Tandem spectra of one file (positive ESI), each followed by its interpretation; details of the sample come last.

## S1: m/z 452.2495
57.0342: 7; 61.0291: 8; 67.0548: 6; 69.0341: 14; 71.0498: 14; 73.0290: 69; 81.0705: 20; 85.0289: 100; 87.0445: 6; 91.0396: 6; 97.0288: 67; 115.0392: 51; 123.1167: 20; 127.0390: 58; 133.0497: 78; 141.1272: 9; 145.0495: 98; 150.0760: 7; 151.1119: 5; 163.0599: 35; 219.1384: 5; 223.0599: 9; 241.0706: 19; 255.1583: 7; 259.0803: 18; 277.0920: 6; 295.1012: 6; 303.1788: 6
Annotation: Fragments: 145.0495 C6H9O4+, 133.0497 C5H9O4+, 85.0289 C4H5O2+. Ion C20H38NO10+, likely [M+NH4]+ of C20H34O10; structure open. tR 5.2 min.

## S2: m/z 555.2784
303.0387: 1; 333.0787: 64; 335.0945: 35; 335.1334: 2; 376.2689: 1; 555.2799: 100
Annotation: Ion C26H44NaO11+, likely [M+Na]+ of C26H44O11; structure open. tR 5.4 min.

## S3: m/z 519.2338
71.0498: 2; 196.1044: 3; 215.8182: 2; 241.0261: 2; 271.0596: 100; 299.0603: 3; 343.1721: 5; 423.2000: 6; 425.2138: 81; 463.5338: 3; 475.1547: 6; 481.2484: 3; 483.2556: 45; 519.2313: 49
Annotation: Unknown. tR 5.2 min.

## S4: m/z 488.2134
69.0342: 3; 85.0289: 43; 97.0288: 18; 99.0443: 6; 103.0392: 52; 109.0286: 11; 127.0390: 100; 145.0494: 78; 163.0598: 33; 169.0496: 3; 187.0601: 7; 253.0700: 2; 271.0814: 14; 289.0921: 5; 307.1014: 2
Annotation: Fragment formulas: 163.0598 C6H11O5+, 145.0494 C6H9O4+, 127.0390 C6H7O3+, 103.0392 C4H7O3+, 97.0288 C5H5O2+, 85.0289 C4H5O2+. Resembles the [M+NH4]+ spectrum of 2-(hydroxymethyl)-6-[[3,4,5-trihydroxy-6-(4-prop-2-enylphenoxy)oxan-2-yl]methoxy]oxane-3,4,5-triol (C=CCc1ccc(OC2OC(COC3OC(CO)C(O)C(O)C3O)C(O)C(O)C2O)cc1, m/z 476.2126); the precursor differs by +C. So [M+NH4]+ of C22H30O11. Treat the relationship as a lead only. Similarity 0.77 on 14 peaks. tR 5.4 min.

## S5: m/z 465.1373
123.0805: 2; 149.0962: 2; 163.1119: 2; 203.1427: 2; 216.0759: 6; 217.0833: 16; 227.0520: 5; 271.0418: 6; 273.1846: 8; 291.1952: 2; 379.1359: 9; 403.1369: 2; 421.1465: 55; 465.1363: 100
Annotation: Fragment formulas: 421.1465 C19H26NaO9+, 379.1359 C17H24NaO8+, 271.0418 C9H12NaO8+, 217.0833 C11H14NaO3+. Ion C20H26NaO11+, likely [M+Na]+ of C20H26O11; structure open. tR 5.4 min.
Candidates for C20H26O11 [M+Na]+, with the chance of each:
- 0.18 CC=Cc1cc(OC)c(OC2OC(COC(=O)CC(=O)O)C(O)C(O)C2O)c(OC)c1 (in silico)
- 0.82 not listed

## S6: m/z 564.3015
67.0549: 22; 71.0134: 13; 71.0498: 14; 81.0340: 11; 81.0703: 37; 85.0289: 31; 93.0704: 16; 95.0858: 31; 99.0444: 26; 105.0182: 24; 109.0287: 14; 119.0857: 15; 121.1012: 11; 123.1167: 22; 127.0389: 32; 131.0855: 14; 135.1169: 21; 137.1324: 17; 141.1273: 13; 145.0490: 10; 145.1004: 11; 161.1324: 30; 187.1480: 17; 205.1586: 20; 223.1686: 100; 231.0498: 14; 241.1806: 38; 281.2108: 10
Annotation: Assigned ions: 241.1806 C14H25O3+, 223.1686 C14H23O2+. Ion C26H46NO12+, likely [M+NH4]+ of C26H42O12; structure open. tR 5.3 min.

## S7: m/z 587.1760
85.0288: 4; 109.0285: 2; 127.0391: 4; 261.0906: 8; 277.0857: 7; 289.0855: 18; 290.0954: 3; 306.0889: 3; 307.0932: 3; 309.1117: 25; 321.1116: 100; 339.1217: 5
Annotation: Fragments: 339.1217 C20H19O5+, 321.1116 C20H17O4+, 309.1117 C19H17O4+, 289.0855 C19H13O3+, 277.0857 C18H13O3+, 261.0906 C18H13O2+. Ion formula C29H31O13+; adduct and structure open. tR 5.1 min.

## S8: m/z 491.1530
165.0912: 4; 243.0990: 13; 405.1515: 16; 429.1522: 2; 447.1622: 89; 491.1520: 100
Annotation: Fragments: 447.1622 C21H28NaO9+, 405.1515 C19H26NaO8+. Ion C22H28NaO11+, likely [M+Na]+ of C22H28O11; structure open. tR 5.2 min.

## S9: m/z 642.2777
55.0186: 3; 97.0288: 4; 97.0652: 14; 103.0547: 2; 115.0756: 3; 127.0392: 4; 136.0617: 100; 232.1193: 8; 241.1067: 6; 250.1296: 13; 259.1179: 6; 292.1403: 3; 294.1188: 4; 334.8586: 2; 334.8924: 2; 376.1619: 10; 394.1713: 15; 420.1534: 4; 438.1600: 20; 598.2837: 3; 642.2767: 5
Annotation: No confident match or formula. tR 5.4 min.

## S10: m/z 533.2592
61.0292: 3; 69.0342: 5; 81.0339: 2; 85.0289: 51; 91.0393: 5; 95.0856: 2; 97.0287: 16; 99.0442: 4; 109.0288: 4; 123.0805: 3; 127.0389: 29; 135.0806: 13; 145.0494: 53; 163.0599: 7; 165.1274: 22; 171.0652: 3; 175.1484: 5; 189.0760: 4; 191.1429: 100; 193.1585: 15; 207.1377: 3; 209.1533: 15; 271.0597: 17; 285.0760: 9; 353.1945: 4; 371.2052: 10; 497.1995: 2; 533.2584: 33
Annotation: Peaks explained: 191.1429 C13H19O+, 145.0494 C6H9O4+, 85.0289 C4H5O2+. Ion formula C25H41O12+; adduct and structure open. tR 5.3 min.

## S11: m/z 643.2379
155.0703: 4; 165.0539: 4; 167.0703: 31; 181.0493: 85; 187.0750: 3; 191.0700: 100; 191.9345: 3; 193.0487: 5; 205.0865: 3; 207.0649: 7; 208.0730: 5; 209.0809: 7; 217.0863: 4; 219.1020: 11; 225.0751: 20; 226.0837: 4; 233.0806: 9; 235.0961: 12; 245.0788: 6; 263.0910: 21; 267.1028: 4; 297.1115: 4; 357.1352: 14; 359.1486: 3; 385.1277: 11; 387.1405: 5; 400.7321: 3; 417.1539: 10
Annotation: Fragment formulas: 191.0700 C11H11O3+, 181.0493 C9H9O4+, 167.0703 C9H11O3+. C33H38O13, seen as [M+H]+. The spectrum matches HDPP-syringaresinol, COc1cc(C(=O)C(CO)Oc2c(OC)cc(C3OCC4C(c5cc(OC)c(O)c(OC)c5)OCC34)cc2OC)cc(OC)c1O (MSI level 2). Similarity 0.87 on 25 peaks. tR 5.1 min.

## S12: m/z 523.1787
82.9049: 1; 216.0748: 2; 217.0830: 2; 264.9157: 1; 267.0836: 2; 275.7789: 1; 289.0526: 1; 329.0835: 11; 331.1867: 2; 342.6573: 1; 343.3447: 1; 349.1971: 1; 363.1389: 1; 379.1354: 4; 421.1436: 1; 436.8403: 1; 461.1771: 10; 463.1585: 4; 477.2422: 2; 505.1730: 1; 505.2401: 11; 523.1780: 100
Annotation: Peaks explained: 461.1771 C22H30NaO9+, 379.1354 C17H24NaO8+, 329.0835 C12H18NaO9+. Ion C23H32NaO12+, likely [M+Na]+ of C23H32O12; structure open. tR 5.3 min.
Candidates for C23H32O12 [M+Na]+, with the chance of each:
- 0.17 CC=Cc1cc(OC)c(OC2OC(COC(=O)CC(C)(O)CC(=O)O)C(O)C(O)C2O)c(OC)c1 (in silico)
- 0.83 not listed

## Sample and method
Organism or sample type: Leucanthemum
Acquired on: Orbitrap Fusion
Setting: botanical garden, adult live plants
Material: leaf
Project: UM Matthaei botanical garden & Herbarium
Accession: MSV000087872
